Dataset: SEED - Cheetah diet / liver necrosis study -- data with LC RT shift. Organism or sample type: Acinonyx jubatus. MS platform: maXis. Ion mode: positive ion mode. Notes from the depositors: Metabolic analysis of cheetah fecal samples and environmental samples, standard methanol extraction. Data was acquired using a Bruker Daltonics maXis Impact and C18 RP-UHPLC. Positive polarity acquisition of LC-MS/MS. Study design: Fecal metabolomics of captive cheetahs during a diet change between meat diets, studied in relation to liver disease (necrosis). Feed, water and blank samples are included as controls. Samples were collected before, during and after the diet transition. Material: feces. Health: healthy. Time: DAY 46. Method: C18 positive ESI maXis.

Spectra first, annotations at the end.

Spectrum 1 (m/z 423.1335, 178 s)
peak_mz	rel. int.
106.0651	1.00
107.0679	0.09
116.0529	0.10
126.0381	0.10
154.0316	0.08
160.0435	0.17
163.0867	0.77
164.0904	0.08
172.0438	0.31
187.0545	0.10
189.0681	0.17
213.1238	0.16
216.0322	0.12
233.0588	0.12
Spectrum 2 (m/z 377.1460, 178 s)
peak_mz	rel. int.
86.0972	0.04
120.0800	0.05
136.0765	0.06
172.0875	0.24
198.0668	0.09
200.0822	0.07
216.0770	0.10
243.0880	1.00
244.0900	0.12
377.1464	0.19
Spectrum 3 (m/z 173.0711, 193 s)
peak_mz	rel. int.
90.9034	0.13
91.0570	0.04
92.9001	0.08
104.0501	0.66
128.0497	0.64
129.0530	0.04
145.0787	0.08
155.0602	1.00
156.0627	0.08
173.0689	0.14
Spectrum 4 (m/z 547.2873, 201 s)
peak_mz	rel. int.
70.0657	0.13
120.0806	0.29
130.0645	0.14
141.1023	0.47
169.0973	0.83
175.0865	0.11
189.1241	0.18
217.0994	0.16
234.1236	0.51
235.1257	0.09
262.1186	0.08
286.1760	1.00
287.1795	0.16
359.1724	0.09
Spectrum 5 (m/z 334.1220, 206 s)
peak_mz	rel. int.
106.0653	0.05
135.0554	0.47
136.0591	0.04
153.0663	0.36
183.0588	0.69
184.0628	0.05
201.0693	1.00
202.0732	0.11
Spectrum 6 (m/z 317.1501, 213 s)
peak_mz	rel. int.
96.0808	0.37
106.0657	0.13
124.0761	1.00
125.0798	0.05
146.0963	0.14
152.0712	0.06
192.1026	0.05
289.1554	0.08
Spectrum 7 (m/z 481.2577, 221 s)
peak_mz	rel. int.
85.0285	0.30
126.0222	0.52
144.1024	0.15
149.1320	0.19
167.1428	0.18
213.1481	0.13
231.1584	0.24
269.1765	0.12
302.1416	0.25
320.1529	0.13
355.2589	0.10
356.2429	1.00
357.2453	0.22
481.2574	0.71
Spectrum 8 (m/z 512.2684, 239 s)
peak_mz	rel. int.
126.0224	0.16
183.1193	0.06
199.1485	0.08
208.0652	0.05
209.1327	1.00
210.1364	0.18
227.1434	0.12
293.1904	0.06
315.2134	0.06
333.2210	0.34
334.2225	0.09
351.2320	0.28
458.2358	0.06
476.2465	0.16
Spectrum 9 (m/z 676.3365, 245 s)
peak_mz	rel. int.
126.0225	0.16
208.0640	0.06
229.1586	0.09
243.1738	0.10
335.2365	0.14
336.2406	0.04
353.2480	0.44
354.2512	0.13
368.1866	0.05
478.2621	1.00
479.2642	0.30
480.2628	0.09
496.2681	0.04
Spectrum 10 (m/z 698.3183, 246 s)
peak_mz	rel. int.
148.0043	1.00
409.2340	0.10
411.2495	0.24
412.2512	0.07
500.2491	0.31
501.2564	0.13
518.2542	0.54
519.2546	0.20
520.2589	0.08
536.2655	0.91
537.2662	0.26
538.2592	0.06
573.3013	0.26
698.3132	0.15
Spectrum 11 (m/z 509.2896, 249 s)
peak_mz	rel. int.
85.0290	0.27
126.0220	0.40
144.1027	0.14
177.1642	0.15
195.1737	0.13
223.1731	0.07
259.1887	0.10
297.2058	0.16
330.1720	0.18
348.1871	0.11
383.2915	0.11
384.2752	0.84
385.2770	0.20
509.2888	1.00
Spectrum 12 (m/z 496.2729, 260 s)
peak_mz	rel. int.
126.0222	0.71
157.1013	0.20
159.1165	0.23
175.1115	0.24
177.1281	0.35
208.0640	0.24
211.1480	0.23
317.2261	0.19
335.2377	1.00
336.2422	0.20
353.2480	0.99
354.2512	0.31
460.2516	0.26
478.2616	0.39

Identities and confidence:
1 (423.1335): C18H23N4O6S+; most likely C18H22N4O6S as [M+H]+. No structure assigned.
Assigned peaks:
- 106.0651 = C7H8N+
- 116.0529 = C5H10NS+
- 126.0381 = C6H8NS+
- 154.0316 = C7H8NOS+
- 160.0435 = C6H10NO2S+
- 163.0867 = C9H11N2O+
- 213.1238 = C10H17N2O3+
- 233.0588 = C8H13N2O4S+
2 (377.1460): C17H20N4O6, seen as [M+H]+; assigned to Riboflavin, Cc1cc2nc3c(=O)[nH]c(=O)nc-3n(CC(O)C(O)C(O)CO)c2cc1C. Likely class: Pteridines and derivatives.
Chance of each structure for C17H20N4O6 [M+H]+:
- Riboflavin, Cc1cc2nc3c(=O)[nH]c(=O)nc-3n(CC(O)C(O)C(O)CO)c2cc1C 93%
- not listed 7%
Assigned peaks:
- 86.0972 = C5H12N+
- 120.0800 = C8H10N+
- 136.0765 = C8H10NO+
- 172.0875 = C10H10N3+
- 198.0668 = C11H8N3O+
- 200.0822 = C11H10N3O+
- 216.0770 = C11H10N3O2+
- 243.0880 = C12H11N4O2+
- 377.1464 = precursor
3 (173.0711): C10H9N2O+; most likely C10H8N2O as [M+H]+. No structure assigned.
Assigned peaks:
- 104.0501 = C7H6N+ (C3H3NO lost)
- 128.0497 = C9H6N+ (CH3NO lost)
- 155.0602 = C10H7N2+ (H2O lost)
4 (547.2873): C26H39N6O7+; most likely C26H38N6O7 as [M+H]+. No structure assigned. Likely class: Polypeptides.
Chance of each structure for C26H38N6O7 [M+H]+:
- CC(NC(=O)C1CCCN1C(=O)C(Cc1ccccc1)NC(=O)C(N)CC(N)=O)C(=O)NC(C(=O)O)C(C)C (in silico) 23%
- not listed 77%
Assigned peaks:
- 70.0657 = C4H8N+
- 120.0806 = C8H10N+
- 130.0645 = C9H8N+
- 141.1023 = C7H13N2O+
- 169.0973 = C8H13N2O2+
- 175.0865 = C10H11N2O+
- 189.1241 = C8H17N2O3+
- 234.1236 = C12H16N3O2+
- 262.1186 = C13H16N3O3+
- 286.1760 = C13H24N3O4+
- 359.1724 = C18H23N4O4+
5 (334.1220): C16H20N3O3S+; most likely C16H19N3O3S as [M+H]+. No structure assigned.
Chance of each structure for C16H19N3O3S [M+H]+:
- CSCCCc1ncc(C(=O)NC(C(=O)O)c2ccccc2)[nH]1 (in silico) 15%
- not listed 85%
Assigned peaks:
- 106.0653 = C7H8N+
- 135.0554 = C7H7N2O+
- 153.0663 = C7H9N2O2+
- 183.0588 = C8H11N2OS+
- 201.0693 = C8H13N2O2S+
6 (317.1501): C17H21N2O4+; most likely C17H20N2O4 as [M+H]+. No structure assigned.
Assigned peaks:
- 96.0808 = C6H10N+
- 106.0657 = C7H8N+
- 124.0761 = C7H10NO+
- 146.0963 = C10H12N+
- 152.0712 = C8H10NO2+
- 192.1026 = C11H14NO2+
- 289.1554 = C16H21N2O3+ (CO lost)
7 (481.2577): C21H41N2O8S+; most likely C21H40N2O8S as [M+H]+. No structure assigned.
Chance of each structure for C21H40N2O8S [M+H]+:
- C[N+](C)(C)CC(CC(=O)[O-])OC(=O)CCCCCCCCCCC(=O)NCCS(=O)(=O)O (in silico) 22%
- not listed 78%
Assigned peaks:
- 85.0285 = C4H5O2+
- 126.0222 = C2H8NO3S+
- 144.1024 = C7H14NO2+
- 149.1320 = C11H17+
- 167.1428 = C11H19O+
- 213.1481 = C12H21O3+
- 231.1584 = C12H23O4+
- 302.1416 = C14H24NO4S+
- 320.1529 = C14H26NO5S+
- 355.2589 = C19H35N2O4+
- 356.2429 = C19H34NO5+
- 481.2574 = precursor
8 (512.2684): C26H42NO7S+; most likely C26H41NO7S as [M+H]+. No structure assigned.
Chance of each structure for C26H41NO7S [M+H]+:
- CC(CCC(=O)NCCS(=O)(=O)O)C1CCC2C3C(O)CC4=CC(=O)CCC4(C)C3CC(O)C12C (in silico) 11%
- not listed 89%
Assigned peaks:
- 126.0224 = C2H8NO3S+
- 199.1485 = C15H19+
- 209.1327 = C16H17+
- 227.1434 = C16H19O+
- 315.2134 = C21H31S+
- 333.2210 = C24H29O+
- 351.2320 = C24H31O2+
- 458.2358 = C26H36NO4S+ (3 H2O lost)
- 476.2465 = C26H38NO5S+ (2 H2O lost)
9 (676.3365): C32H54NO12S+; most likely C32H53NO12S as [M+H]+. No structure assigned.
Chance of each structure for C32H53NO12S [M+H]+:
- CC(CCC(=O)NCCS(=O)(=O)O)C1CCC2C3C(O)CC4CC(=O)CCC4(C)C3CC(OC3OC(CO)C(O)C(O)C3O)C12C (in silico) 7%
- CC(CCC(=O)NCCS(=O)(=O)O)C1CCC2C3C(OC4OC(CO)C(O)C(O)C4O)CC4CC(=O)CCC4(C)C3CC(O)C12C (in silico) 3%
- not listed 90%
Assigned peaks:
- 126.0225 = C2H8NO3S+
- 208.0640 = C7H14NO4S+
- 229.1586 = C16H21O+
- 243.1738 = C17H23O+
- 335.2365 = C24H31O+
- 353.2480 = C24H33O2+
- 368.1866 = C22H26NO4+
- 478.2621 = C26H40NO5S+
- 480.2628 = C22H42NO8S+
- 496.2681 = C29H38NO6+
10 (698.3183): C32H53NNaO12S+; most likely C32H53NO12S as [M+Na]+. No structure assigned.
Assigned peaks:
- 148.0043 = C2H7NNaO3S+
- 409.2340 = C24H34NaO4+
- 411.2495 = C24H36NaO4+
- 518.2542 = C26H41NNaO6S+
- 536.2655 = C26H43NNaO7S+
- 698.3132 = precursor
11 (509.2896): C23H45N2O8S+; most likely C23H44N2O8S as [M+H]+. No structure assigned. Likely class: Fatty Acyls.
Chance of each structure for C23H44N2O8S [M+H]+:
- C[N+](C)(C)CC(CC(=O)[O-])OC(=O)CCCCCCCCCCCCC(=O)NCCS(=O)(=O)O (in silico) 22%
- not listed 78%
Assigned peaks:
- 85.0290 = C4H5O2+
- 126.0220 = C2H8NO3S+
- 144.1027 = C7H14NO2+
- 177.1642 = C13H21+
- 195.1737 = C13H23O+
- 297.2058 = C17H29O4+
- 383.2915 = C21H39N2O4+
- 384.2752 = C21H38NO5+
- 509.2888 = precursor
12 (496.2729): C26H42NO6S+; most likely C26H41NO6S as [M+H]+. No structure assigned. Likely class: Steroids and steroid derivatives.
Chance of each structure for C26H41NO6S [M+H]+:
- CC(CCC(=O)NCCS(=O)(=O)O)C1CCC2C3CCC4CC(=O)CCC4(C)C3=CC(O)C12C (in silico) 12%
- CC(CCC(=O)NCCS(=O)(=O)O)C1CCC2C3CC(O)C4=CC(=O)CCC4(C)C3CCC12C (in silico) 4%
- not listed 84%
Assigned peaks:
- 126.0222 = C2H8NO3S+
- 157.1013 = C12H13+
- 159.1165 = C12H15+
- 175.1115 = C12H15O+
- 177.1281 = C12H17O+
- 208.0640 = C7H14NO4S+
- 211.1480 = C16H19+
- 317.2261 = C24H29+
- 335.2377 = C24H31O+
- 353.2480 = C24H33O2+
- 460.2516 = C26H38NO4S+ (2 H2O lost)
- 478.2616 = C26H40NO5S+ (H2O lost)
